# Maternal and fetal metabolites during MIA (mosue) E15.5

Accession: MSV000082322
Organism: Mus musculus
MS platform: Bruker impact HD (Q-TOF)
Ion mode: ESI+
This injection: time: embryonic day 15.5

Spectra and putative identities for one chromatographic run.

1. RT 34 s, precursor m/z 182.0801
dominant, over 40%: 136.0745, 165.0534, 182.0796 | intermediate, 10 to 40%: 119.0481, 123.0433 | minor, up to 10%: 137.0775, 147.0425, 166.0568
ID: [M+H]+ of Tyrosine (C9H11NO3); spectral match. NC(Cc1ccc(O)cc1)C(=O)O.
Peaks:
  182.0796 precursor
  165.0534 C9H9O3+ (NH3 lost)
  147.0425 C9H7O2+ (H2O + NH3 lost)
  136.0745 C8H10NO+ (CH2O2 lost)
  123.0433 C7H7O2+ (C2H5NO lost)
  119.0481 C8H7O+ (CH5NO2 lost)

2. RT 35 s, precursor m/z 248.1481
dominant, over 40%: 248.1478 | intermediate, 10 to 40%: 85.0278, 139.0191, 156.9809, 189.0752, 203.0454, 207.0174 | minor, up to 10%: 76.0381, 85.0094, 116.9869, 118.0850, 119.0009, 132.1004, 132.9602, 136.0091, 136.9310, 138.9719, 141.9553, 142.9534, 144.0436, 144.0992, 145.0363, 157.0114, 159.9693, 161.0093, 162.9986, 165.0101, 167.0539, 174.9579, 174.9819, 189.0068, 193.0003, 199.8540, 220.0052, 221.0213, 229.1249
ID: acylcarnitine; CAR 4:0;O; C11H21NO5; [M+H]+.
Peaks:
  248.1478 precursor
  189.0752 C8H13O5+ (C3H9N lost)
  132.1004 C6H14NO2+
  118.0850 C5H12NO2+
  85.0278 C4H5O2+
  76.0381 C2H6NO2+

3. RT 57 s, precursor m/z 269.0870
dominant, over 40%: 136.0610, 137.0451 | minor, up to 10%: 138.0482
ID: C10H12N4O5, seen as [M+H]+; assigned to Inosine, O=c1nc[nH]c2c1ncn2C1OC(CO)C(O)C1O. (p = 0.91).
Structure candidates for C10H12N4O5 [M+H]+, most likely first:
  Inosine, O=c1nc[nH]c2c1ncn2C1OC(CO)C(O)C1O, p=91%
  not listed, p=9%
Peaks:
  137.0451 C5H5N4O+ from *n1cnc2c(=O)nc[nH]c21
